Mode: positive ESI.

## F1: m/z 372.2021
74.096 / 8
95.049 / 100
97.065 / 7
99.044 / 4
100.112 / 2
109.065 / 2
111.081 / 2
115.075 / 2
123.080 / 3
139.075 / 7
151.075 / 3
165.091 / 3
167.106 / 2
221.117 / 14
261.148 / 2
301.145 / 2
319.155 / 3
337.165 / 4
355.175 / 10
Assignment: The ion is C18H30NO7+. Estimated probability 0.99. Retention time: 4.6 min.

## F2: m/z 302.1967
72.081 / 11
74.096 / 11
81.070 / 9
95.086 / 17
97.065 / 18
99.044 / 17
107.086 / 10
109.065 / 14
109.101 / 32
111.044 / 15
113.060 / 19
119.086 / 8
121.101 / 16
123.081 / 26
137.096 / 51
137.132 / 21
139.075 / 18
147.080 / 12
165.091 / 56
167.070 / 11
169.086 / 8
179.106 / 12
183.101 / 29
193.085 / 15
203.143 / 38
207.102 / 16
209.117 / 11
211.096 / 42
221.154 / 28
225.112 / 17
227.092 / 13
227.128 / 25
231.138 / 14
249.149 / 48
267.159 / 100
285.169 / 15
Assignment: Fragments: 267.159 C15H23O4+, 249.149 C15H21O3+, 165.091 C10H13O2+, 137.096 C9H13O+. The ion is C15H28NO5+. Estimated probability 1.00. Retention time: 4.6 min.

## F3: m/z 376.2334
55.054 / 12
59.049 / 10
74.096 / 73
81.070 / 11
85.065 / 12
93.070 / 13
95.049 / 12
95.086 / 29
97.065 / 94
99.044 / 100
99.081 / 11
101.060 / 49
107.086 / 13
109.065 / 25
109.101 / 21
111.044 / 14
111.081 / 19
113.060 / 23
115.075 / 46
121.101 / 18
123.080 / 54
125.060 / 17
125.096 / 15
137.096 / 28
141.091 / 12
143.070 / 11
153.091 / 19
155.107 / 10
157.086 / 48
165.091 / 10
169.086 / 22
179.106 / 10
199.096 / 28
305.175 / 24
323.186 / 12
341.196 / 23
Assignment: The ion is C18H34NO7+. Estimated probability 0.98. Retention time: 4.6 min.

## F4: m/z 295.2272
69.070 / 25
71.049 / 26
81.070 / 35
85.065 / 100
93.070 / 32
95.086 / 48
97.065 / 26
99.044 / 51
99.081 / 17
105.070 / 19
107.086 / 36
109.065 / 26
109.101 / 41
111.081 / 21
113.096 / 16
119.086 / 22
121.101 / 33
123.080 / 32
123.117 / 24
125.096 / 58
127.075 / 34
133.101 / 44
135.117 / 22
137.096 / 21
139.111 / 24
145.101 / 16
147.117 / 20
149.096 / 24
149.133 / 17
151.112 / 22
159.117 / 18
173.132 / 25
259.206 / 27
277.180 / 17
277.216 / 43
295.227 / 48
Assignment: Peaks explained: 125.096 C8H13O+, 99.044 C5H7O2+, 85.065 C5H9O+. The ion is C18H31O3+. Estimated probability 1.00. Retention time: 4.6 min.

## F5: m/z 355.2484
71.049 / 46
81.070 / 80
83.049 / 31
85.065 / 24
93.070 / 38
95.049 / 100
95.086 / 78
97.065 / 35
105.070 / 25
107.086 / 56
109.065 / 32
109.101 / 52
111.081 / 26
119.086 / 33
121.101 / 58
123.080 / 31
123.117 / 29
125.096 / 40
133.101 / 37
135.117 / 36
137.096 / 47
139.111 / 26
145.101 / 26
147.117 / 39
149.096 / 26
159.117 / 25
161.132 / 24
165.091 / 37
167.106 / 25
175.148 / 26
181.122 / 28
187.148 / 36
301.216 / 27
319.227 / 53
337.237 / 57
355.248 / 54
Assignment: The ion is C20H35O5+. Estimated probability 1.00. Retention time: 4.6 min.

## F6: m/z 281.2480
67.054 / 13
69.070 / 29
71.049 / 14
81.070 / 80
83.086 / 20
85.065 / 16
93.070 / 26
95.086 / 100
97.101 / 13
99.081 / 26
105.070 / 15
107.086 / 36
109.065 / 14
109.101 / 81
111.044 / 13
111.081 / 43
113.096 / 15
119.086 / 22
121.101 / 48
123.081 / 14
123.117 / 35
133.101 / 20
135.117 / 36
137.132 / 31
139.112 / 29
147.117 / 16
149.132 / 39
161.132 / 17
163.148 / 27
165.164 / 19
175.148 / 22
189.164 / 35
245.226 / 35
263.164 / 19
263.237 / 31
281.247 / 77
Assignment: The ion is C18H33O2+. Estimated probability 1.00. Retention time: 4.6 min.

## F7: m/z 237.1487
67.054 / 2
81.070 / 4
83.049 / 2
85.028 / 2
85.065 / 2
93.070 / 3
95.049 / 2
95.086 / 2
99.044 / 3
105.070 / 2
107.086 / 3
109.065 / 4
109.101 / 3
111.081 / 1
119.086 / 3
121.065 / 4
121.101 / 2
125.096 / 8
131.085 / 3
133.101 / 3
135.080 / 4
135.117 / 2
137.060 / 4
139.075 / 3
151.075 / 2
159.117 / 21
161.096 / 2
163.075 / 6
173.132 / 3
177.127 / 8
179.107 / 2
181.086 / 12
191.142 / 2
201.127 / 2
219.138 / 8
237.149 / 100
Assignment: Peaks explained: 181.086 C10H13O3+, 177.127 C12H17O+, 159.117 C12H15+, 125.096 C8H13O+. Likely formula C14H20O3 ([M+H]+, ion C14H21O3+). Estimated probability 0.89. Retention time: 4.6 min.

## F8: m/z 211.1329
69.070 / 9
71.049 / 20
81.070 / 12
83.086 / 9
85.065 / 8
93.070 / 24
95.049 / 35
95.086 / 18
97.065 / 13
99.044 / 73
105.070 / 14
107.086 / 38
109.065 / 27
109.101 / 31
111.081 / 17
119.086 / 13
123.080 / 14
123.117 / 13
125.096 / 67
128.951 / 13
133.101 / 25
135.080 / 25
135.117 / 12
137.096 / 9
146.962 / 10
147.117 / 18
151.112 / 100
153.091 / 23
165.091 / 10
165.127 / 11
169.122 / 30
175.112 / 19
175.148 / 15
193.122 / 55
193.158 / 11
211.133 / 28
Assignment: Likely formula C12H18O3 ([M+H]+, ion C12H19O3+). Estimated probability 0.74. Retention time: 4.7 min.

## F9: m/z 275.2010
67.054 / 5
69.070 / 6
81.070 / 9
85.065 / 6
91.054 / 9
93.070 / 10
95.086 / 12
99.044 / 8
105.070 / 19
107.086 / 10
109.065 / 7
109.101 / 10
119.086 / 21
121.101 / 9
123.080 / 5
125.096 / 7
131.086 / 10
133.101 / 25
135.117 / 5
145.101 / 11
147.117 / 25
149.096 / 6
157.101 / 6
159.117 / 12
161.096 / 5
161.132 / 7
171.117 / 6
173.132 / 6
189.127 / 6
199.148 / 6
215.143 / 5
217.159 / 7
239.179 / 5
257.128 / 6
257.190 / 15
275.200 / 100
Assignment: Fragments: 147.117 C11H15+, 133.101 C10H13+, 119.086 C9H11+. The ion is C18H27O2+. Likely class: Fatty Acyls. Estimated probability 1.00. Retention time: 4.7 min.

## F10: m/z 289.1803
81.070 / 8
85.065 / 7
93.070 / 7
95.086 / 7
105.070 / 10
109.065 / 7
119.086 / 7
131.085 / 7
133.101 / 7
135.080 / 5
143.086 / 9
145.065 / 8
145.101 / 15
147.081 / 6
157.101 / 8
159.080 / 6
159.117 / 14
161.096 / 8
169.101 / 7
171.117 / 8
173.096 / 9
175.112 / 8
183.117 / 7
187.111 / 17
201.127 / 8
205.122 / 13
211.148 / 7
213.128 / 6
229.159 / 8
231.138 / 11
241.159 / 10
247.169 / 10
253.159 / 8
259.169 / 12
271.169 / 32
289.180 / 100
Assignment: The ion is C18H25O3+. Estimated probability 1.00. Retention time: 4.7 min.

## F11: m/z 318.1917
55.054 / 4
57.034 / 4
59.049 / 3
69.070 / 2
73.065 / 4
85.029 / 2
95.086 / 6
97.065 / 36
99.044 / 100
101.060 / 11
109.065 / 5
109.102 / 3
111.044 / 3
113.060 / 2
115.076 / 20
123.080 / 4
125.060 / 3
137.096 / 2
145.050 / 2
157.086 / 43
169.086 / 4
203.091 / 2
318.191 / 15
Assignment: The ion is C15H28NO6+. Estimated probability 0.98. Retention time: 4.7 min.

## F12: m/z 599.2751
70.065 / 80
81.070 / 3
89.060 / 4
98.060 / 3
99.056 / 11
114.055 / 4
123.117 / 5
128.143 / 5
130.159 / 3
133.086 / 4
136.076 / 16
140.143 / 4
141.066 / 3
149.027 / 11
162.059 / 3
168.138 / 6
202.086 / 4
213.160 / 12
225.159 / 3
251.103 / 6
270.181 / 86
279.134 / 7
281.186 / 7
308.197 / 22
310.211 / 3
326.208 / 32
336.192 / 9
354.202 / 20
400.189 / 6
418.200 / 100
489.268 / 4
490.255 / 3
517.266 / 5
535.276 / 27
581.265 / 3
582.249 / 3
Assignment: Main product ions: 535.276 C26H39N4O8+, 354.202 C17H28N3O5+, 326.208 C16H28N3O4+, 308.197 C16H26N3O3+, 270.181 C13H24N3O3+, 70.065 C4H8N+. Likely formula C27H42N4O9S ([M+H]+, ion C27H43N4O9S+). Likely class: Carboxylic acids and derivatives. Estimated probability 0.99. Retention time: 4.7 min.

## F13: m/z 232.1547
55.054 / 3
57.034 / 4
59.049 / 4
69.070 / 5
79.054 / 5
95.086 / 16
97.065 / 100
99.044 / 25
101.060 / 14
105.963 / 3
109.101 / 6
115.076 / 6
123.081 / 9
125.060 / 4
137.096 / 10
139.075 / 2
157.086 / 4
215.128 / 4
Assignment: The ion is C11H22NO4+. Estimated probability 1.00. Retention time: 4.7 min.

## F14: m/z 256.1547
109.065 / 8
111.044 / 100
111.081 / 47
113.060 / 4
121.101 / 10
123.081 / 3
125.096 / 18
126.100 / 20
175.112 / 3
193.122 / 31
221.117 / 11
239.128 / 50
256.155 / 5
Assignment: Peaks explained: 239.128 C13H19O4+, 221.117 C13H17O3+, 193.122 C12H17O2+, 125.096 C8H13O+, 111.081 C7H11O+, 111.044 C6H7O2+. Likely formula C13H18O4 ([M+NH4]+, ion C13H22NO4+). Estimated probability 0.98. Retention time: 4.7 min.

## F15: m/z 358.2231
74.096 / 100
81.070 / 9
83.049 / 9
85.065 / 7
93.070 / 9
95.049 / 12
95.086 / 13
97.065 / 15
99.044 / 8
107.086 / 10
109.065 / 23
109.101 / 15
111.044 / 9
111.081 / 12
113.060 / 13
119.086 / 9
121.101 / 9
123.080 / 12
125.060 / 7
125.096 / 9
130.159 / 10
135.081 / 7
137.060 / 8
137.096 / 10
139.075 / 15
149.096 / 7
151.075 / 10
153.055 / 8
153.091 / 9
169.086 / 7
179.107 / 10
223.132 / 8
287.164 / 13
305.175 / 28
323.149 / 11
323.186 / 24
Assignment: The ion is C18H32NO6+. Estimated probability 0.99. Retention time: 4.8 min.

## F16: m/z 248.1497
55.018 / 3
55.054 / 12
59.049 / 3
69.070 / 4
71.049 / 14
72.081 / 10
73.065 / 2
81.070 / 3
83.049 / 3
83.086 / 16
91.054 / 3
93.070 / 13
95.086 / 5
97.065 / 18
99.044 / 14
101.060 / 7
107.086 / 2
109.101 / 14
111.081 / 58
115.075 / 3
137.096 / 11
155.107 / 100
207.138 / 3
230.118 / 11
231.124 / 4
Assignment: The ion is C11H22NO5+. Estimated probability 1.00. Retention time: 4.8 min.

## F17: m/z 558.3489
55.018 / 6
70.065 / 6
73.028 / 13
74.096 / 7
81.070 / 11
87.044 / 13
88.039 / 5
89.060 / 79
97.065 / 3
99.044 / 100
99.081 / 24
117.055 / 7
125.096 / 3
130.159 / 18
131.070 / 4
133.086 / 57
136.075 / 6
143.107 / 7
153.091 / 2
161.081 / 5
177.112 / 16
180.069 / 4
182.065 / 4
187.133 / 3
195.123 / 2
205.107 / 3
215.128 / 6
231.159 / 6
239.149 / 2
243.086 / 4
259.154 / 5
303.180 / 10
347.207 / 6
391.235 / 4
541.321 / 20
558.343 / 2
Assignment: Likely formula C25H48O12 ([M+NH4]+, ion C25H52NO12+). Estimated probability 0.97. Retention time: 4.8 min.

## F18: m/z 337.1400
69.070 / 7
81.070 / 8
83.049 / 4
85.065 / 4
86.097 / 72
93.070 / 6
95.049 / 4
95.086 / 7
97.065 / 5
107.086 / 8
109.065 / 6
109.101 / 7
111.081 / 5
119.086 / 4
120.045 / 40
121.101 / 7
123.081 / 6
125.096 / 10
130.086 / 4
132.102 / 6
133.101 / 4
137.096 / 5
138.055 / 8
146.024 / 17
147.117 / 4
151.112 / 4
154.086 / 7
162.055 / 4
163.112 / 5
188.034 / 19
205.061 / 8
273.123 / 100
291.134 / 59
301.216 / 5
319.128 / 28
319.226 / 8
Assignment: Likely formula C16H20N2O6 ([M+H]+, ion C16H21N2O6+). Likely class: Carboxylic acids and derivatives. Estimated probability 1.00. Retention time: 4.8 min.

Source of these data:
Study organism: Cyanobacteria
Acquired on: Q Exactive
Study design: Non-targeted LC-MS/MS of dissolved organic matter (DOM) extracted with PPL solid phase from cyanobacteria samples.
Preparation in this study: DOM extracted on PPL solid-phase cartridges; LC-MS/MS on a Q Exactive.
Extract: PPL solid phase extraction
Material: dissolved organic matter PPL extract
Study: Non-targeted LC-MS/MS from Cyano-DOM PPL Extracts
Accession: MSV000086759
